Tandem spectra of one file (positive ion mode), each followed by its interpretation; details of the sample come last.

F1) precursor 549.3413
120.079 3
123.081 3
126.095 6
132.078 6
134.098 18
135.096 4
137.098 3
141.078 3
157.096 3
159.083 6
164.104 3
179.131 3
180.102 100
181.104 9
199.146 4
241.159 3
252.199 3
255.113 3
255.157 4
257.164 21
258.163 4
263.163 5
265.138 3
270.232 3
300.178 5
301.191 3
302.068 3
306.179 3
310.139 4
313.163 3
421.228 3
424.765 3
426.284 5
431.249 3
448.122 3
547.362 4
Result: Not annotated. Elutes at 5.6 min.

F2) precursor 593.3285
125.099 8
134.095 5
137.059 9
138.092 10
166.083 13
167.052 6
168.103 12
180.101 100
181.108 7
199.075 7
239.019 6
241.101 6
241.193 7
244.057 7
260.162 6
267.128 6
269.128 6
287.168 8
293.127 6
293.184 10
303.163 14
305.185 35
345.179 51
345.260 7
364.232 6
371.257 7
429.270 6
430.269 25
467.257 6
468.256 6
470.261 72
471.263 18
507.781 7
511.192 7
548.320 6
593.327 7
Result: Likely formula C33H44N4O6 ([M+H]+, ion C33H45N4O6+). Class: Tetrapyrroles and derivatives. Elutes at 5.1 min.
Possible structures for C33H44N4O6 [M+H]+ (probability): Urobilinogen, CCC1=C(C)C(Cc2[nH]c(Cc3[nH]c(CC4NC(=O)C(C)=C4CC)c(C)c3CCC(=O)O)c(CCC(=O)O)c2C)NC1=O 0.47; CCC1=C(C)C(Cc2[nH]c(Cc3[nH]c(CC4NC(=O)C(CC)=C4C)c(C)c3CCC(=O)O)c(CCC(=O)O)c2C)NC1=O 0.05; C=CC1=C(C)C(Cc2[nH]c(Cc3[nH]c(CC4NC(=O)C(C)C4CC)c(C)c3CCC(=O)O)c(CCC(=O)O)c2C)NC1=O 0.04; not listed 0.44
Peaks: 134.095: C9H12N+; 137.059: C8H9O2+; 199.075: C13H11O2+; 241.101: C19H13+; 241.193: C18H25+; 244.057: C8H10N3O6+; 260.162: C16H22NO2+; 267.128: C8H19N4O6+; 269.128: C16H17N2O2+; 287.168: C12H23N4O4+; 293.127: C18H17N2O2+; 293.184: C16H25N2O3+; 303.163: C12H23N4O5+; 305.185: C17H25N2O3+; 345.179: C19H25N2O4+; 345.260: C19H37O5+; 371.257: C24H35O3+; 430.269: C24H36N3O4+; 468.256: C31H34NO3+; 470.261: C26H36N3O5+; 593.327: C33H45N4O6+ (precursor)

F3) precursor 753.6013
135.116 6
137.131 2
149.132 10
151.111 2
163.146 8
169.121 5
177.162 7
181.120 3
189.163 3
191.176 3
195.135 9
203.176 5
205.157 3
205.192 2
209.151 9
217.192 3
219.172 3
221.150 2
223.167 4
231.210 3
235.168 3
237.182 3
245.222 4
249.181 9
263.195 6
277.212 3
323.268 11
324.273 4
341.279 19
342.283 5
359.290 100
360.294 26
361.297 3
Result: Putatively Lithocholic acid (C24H40O3, [2M+H]+): CC(CCC(=O)O)C1CCC2C3CCC4CC(O)CCC4(C)C3CCC12C Regioisomers cannot be ruled out by MS2. Belongs to Steroids and steroid derivatives. Elutes at 7.3 min.
Peaks: 135.116: C10H15+; 137.131: C10H17+; 149.132: C11H17+; 151.111: C10H15O+; 169.121: C10H17O2+; 177.162: C13H21+; 189.163: C14H21+; 205.157: C14H21O+; 219.172: C15H23O+; 223.167: C14H23O2+; 231.210: C17H27+; 235.168: C15H23O2+; 359.290: C24H39O2+

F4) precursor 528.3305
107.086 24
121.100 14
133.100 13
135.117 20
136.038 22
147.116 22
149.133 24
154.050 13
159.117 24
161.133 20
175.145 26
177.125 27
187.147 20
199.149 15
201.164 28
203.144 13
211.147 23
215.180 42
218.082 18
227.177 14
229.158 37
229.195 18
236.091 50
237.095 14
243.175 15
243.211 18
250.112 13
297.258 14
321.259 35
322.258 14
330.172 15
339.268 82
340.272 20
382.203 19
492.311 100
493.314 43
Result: Ion formula C31H46NO6+; adduct and structure open. Class: Steroids and steroid derivatives. Elutes at 6.4 min.
Peaks: 107.086: C8H11+; 121.100: C9H13+; 133.100: C10H13+; 135.117: C10H15+; 136.038: C7H6NO2+; 147.116: C11H15+; 149.133: C11H17+; 154.050: C7H8NO3+; 159.117: C12H15+; 161.133: C12H17+; 177.125: C12H17O+; 187.147: C14H19+; 199.149: C15H19+; 201.164: C15H21+; 203.144: C14H19O+; 211.147: C16H19+; 215.180: C16H23+; 218.082: C12H12NO3+; 229.158: C16H21O+; 229.195: C17H25+; 236.091: C12H14NO4+; 243.175: C17H23O+; 243.211: C18H27+; 297.258: C22H33+; 322.258: C16H36NO5+; 330.172: C19H24NO4+; 339.268: C24H35O+; 382.203: C23H28NO4+; 492.311: C31H42NO4+ (loss of 2 H2O)

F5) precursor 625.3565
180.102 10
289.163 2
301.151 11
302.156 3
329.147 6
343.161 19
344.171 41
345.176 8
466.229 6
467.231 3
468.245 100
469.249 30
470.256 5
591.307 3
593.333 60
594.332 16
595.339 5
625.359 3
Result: Likely formula C34H48N4O7 ([M+H]+, ion C34H49N4O7+). Class: Tetrapyrroles and derivatives. Elutes at 4.4 min.
Peaks: 344.171: C16H26NO7+; 466.229: C26H32N3O5+; 468.245: C26H34N3O5+; 470.256: C27H36NO6+; 593.333: C33H45N4O6+ (loss of CH4O); 625.359: C34H49N4O7+ (precursor)

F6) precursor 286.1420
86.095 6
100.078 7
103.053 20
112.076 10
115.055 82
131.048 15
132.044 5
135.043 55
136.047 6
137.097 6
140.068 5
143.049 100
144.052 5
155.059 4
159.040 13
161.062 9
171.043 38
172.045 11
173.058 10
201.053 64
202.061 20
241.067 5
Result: Tentative: Piperine (C17H19NO3, [M+H]+), O=C(C=CC=Cc1ccc2c(c1)OCO2)N1CCCCC1, or a close isomer. (Alkaloids and derivatives). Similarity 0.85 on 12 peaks. Elutes at 5.8 min.
Peaks: 86.095: C5H12N+; 103.053: C8H7+; 112.076: C6H10NO+; 115.055: C9H7+; 131.048: C9H7O+; 135.043: C8H7O2+; 143.049: C10H7O+; 171.043: C11H7O2+; 173.058: C11H9O2+; 201.053: C12H9O3+ (loss of C5H11N)

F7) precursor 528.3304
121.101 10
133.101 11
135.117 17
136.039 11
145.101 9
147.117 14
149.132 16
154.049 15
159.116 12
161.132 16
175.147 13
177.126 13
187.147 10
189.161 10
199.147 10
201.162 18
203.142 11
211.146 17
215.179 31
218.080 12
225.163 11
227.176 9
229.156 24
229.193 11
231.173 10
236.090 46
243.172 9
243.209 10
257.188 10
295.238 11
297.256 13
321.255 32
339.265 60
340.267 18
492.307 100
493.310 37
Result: Likely formula C31H45NO6 ([M+H]+, ion C31H46NO6+). Class: Steroids and steroid derivatives. Elutes at 6.5 min.
Possible structures for C31H45NO6 [M+H]+ (probability): CC(CCC(=O)Nc1ccc(O)c(C(=O)O)c1)C1CCC2C3CCC4CC(O)CCC4(C)C3CC(O)C12C (in silico) 0.18; CC(CCC(=O)Nc1ccc(O)c(C(=O)O)c1)C1CCC2C3C(O)CC4CC(O)CCC4(C)C3CCC12C 0.06; not listed 0.76
Peaks: 121.101: C9H13+; 133.101: C10H13+; 135.117: C10H15+; 136.039: C7H6NO2+; 145.101: C11H13+; 147.117: C11H15+; 149.132: C11H17+; 154.049: C7H8NO3+; 159.116: C12H15+; 161.132: C12H17+; 175.147: C13H19+; 177.126: C12H17O+; 187.147: C14H19+; 199.147: C15H19+; 201.162: C15H21+; 203.142: C14H19O+; 211.146: C16H19+; 215.179: C16H23+; 218.080: C12H12NO3+; 225.163: C17H21+; 229.193: C17H25+; 231.173: C16H23O+; 236.090: C12H14NO4+; 243.172: C17H23O+; 243.209: C18H27+; 257.188: C18H25O+; 297.256: C22H33+; 321.255: C24H33+; 339.265: C24H35O+; 492.307: C31H42NO4+ (loss of 2 H2O)

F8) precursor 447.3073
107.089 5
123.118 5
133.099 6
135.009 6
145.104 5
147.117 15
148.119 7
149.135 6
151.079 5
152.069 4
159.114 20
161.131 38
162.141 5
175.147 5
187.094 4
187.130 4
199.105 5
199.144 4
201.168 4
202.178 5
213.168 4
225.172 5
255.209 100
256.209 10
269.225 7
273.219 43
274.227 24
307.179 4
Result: Likely formula C27H42O5 ([M+H]+, ion C27H43O5+). Elutes at 7.1 min.
Possible structures for C27H42O5 [M+H]+ (probability): CC1COC2(OC3CC4C5CCC6CC(O)CCC6(C)C5CCC4(C)C3C2C)C(O)C1=O 0.30; CC1C2C(CC3C4CCC5CC(O)CCC5(C)C4CCC32C)OC12CCC(C(=O)O)CO2 (in silico) 0.04; not listed 0.66
Peaks: 123.118: C9H15+; 147.117: C11H15+; 161.131: C12H17+; 175.147: C13H19+; 255.209: C19H27+; 269.225: C20H29+; 273.219: C19H29O+

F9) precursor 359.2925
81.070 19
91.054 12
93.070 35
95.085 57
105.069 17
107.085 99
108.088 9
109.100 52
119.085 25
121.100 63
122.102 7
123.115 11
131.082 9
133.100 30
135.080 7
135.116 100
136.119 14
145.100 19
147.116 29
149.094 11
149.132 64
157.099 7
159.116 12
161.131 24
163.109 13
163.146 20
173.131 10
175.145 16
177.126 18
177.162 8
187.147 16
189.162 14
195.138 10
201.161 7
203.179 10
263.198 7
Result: Ion formula C24H39O2+; adduct and structure open. Class: Steroids and steroid derivatives. Elutes at 7.3 min.
Peaks: 81.070: C6H9+; 91.054: C7H7+; 93.070: C7H9+; 95.085: C7H11+; 105.069: C8H9+; 107.085: C8H11+; 109.100: C8H13+; 119.085: C9H11+; 121.100: C9H13+; 133.100: C10H13+; 135.080: C9H11O+; 135.116: C10H15+; 145.100: C11H13+; 147.116: C11H15+; 149.094: C10H13O+; 149.132: C11H17+; 159.116: C12H15+; 161.131: C12H17+; 163.146: C12H19+; 173.131: C13H17+; 177.126: C12H17O+; 177.162: C13H21+; 187.147: C14H19+; 189.162: C14H21+; 195.138: C12H19O2+; 201.161: C15H21+; 203.179: C15H23+; 263.198: C17H27O2+ (loss of C7H12)

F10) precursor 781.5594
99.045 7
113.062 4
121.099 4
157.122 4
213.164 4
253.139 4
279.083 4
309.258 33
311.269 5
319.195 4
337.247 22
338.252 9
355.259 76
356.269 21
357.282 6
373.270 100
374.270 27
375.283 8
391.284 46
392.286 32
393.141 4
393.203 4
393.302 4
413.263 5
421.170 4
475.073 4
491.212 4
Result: Ion formula C48H77O8+; adduct and structure open. Class: Steroids and steroid derivatives. Elutes at 6.0 min.
Peaks: 99.045: C5H7O2+; 157.122: C9H17O2+; 309.258: C23H33+; 355.259: C24H35O2+; 373.270: C24H37O3+; 391.284: C24H39O4+

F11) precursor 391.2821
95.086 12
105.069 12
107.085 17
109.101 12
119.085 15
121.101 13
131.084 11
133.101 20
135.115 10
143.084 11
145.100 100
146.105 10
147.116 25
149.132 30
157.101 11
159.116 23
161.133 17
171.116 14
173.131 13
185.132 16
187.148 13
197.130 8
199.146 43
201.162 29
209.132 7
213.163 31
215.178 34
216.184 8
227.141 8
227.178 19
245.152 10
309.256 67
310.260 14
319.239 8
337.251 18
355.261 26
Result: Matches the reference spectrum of 12-Ketolithocholic acid. Formula C24H38O4, ion [M+H]+, structure CC(CCC(=O)O)C1CCC2C3CCC4CC(O)CCC4(C)C3CC(=O)C12C. (Lipids and lipid-like molecules / Steroids and steroid derivatives). Elutes at 5.9 min.
Peaks: 95.086: C7H11+; 105.069: C8H9+; 107.085: C8H11+; 109.101: C8H13+; 119.085: C9H11+; 121.101: C9H13+; 131.084: C10H11+; 133.101: C10H13+; 135.115: C10H15+; 145.100: C11H13+; 147.116: C11H15+; 149.132: C11H17+; 157.101: C12H13+; 159.116: C12H15+; 161.133: C12H17+; 171.116: C13H15+; 173.131: C13H17+; 185.132: C14H17+; 187.148: C14H19+; 199.146: C15H19+; 201.162: C15H21+; 209.132: C16H17+; 213.163: C16H21+; 215.178: C16H23+; 227.178: C17H23+; 245.152: C16H21O2+; 309.256: C23H33+ (loss of CH6O4); 319.239: C24H31+ (loss of H8O4); 337.251: C24H33O+ (loss of 3 H2O); 355.261: C24H35O2+ (loss of 2 H2O)

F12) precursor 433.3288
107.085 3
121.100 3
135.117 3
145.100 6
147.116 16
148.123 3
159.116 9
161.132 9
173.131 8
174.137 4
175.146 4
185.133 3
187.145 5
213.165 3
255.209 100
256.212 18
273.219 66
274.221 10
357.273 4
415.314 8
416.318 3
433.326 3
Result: Ion formula C27H45O4+; adduct and structure open. Elutes at 7.4 min.
Peaks: 145.100: C11H13+; 147.116: C11H15+; 159.116: C12H15+; 161.132: C12H17+; 173.131: C13H17+; 255.209: C19H27+; 273.219: C19H29O+; 433.326: C27H45O4+ (precursor)

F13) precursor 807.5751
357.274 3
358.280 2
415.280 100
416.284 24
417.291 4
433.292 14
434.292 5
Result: Ion formula C48H80NaO8+; adduct and structure open. Class: Steroids and steroid derivatives. Elutes at 6.3 min.

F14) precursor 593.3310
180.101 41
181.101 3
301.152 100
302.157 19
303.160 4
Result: Ion formula C33H45N4O6+; adduct and structure open. Class: Tetrapyrroles and derivatives. Elutes at 7.2 min.
Peaks: 301.152: C17H21N2O3+

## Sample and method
The study covers: Homo sapiens, Bacteria
MS platform: Orbitrap Fusion
Preparation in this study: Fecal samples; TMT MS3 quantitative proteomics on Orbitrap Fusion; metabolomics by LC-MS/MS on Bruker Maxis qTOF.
Study design: Fecal samples from patients with ulcerative colitis of varying endoscopic severity were profiled by metabolomics and TMT metaproteomics. The design compares severity groups (UC 1 to 5) based on clinical endoscopic scores.
Dataset: UC Severity Multiomics MSV000082094
